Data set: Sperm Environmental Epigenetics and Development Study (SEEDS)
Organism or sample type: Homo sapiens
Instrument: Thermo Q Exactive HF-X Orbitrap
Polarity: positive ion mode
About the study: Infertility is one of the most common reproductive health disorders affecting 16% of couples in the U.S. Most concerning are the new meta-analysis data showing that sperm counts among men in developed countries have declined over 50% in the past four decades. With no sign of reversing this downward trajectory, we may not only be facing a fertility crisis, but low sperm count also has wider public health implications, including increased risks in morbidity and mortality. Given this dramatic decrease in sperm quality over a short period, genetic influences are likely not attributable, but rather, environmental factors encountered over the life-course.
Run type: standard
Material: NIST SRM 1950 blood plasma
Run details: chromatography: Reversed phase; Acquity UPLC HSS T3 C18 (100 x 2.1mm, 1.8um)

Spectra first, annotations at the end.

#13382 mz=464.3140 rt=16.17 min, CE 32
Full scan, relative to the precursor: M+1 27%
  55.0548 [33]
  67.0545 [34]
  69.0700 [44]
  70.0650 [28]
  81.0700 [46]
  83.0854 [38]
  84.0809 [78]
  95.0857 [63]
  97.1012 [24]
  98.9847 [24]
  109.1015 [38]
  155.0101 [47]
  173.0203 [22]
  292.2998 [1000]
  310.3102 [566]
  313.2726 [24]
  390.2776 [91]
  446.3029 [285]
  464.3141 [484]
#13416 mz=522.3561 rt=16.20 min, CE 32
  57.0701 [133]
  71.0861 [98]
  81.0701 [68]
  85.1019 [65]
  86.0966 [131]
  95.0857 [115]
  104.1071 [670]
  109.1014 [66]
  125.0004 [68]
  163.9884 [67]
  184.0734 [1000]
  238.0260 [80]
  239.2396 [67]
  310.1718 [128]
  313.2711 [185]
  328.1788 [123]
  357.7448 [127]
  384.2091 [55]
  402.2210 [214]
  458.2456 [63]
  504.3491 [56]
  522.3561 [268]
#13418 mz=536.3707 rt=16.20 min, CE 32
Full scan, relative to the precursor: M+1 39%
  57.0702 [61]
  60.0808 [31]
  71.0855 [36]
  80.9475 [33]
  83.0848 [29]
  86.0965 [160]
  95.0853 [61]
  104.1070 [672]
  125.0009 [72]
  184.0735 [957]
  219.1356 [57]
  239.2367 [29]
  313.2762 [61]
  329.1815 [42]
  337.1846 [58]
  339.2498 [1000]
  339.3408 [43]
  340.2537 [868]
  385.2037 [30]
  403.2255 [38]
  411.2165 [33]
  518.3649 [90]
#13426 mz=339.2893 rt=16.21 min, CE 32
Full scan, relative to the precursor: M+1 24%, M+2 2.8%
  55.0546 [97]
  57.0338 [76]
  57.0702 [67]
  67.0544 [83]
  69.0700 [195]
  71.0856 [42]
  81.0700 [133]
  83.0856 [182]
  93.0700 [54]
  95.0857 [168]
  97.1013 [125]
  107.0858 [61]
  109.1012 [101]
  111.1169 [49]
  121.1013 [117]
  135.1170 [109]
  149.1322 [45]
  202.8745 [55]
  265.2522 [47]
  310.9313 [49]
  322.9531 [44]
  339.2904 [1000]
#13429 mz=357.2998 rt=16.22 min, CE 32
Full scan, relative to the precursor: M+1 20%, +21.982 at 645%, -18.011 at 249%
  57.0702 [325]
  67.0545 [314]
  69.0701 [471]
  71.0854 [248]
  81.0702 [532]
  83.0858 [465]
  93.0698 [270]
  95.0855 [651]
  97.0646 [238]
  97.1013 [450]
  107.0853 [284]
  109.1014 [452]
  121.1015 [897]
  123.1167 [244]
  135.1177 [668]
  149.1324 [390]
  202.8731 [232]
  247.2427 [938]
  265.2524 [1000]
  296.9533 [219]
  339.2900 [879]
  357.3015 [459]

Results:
13382 (464.3140): Ion C23H47NO6P+, likely [M+H]+ of C23H46NO6P; structure open. Likely class: Glycerophospholipids.
Chance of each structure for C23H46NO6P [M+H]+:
CCCCCC=CCC=CCCCCCCCCNCCOP(=O)(O)OCC(O)CO (in silico): 0.13
other: 0.87
Assigned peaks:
69.0700: C5H9+
81.0700: C6H9+
84.0809: C5H10N+
95.0857: C7H11+
155.0101: C3H8O5P+
292.2998: C20H38N+
310.3102: C20H40NO+
390.2776: C20H41NO4P+ loss of C3H6O2
446.3029: C23H45NO5P+ loss of H2O
464.3141: precursor
13416 (522.3561): The ion is C26H53NO7P+. Likely class: Glycerophospholipids.
Assigned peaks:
57.0701: C4H9+
71.0861: C5H11+
81.0701: C6H9+
85.1019: C6H13+
86.0966: C5H12N+
95.0857: C7H11+
104.1071: C5H14NO+
109.1014: C8H13+
125.0004: C2H6O4P+
184.0734: C5H15NO4P+
522.3561: precursor
13418 (536.3707): Level 3: LPC 19:1 | C27H54NO7P | [M+H]+.
Assigned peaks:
57.0702: C4H9+
86.0965: C5H12N+
95.0853: C7H11+
104.1070: C5H14NO+
125.0009: C2H6O4P+
184.0735: C5H15NO4P+
13426 (339.2893): The ion is C21H39O3+. Likely class: Glycerolipids.
Assigned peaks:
55.0546: C4H7+
57.0338: C3H5O+
57.0702: C4H9+
67.0544: C5H7+
69.0700: C5H9+
71.0856: C5H11+
81.0700: C6H9+
83.0856: C6H11+
93.0700: C7H9+
95.0857: C7H11+
97.1013: C7H13+
107.0858: C8H11+
109.1012: C8H13+
111.1169: C8H15+
121.1013: C9H13+
135.1170: C10H15+
149.1322: C11H17+
265.2522: C18H33O+ loss of C3H6O2
339.2904: precursor
13429 (357.2998): [M+H]+ of MG 18:1, C21H40O4; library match, given at the level the spectrum supports. (monoacylglycerol).
Assigned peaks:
57.0702: C4H9+
67.0545: C5H7+
69.0701: C5H9+
71.0854: C5H11+
81.0702: C6H9+
83.0858: C6H11+
93.0698: C7H9+
95.0855: C7H11+
97.0646: C6H9O+
97.1013: C7H13+
107.0853: C8H11+
109.1014: C8H13+
121.1015: C9H13+
123.1167: C9H15+
135.1177: C10H15+
149.1324: C11H17+
247.2427: C18H31+
265.2524: C18H33O+ loss of C3H8O3
339.2900: C21H39O3+ loss of H2O
357.3015: precursor
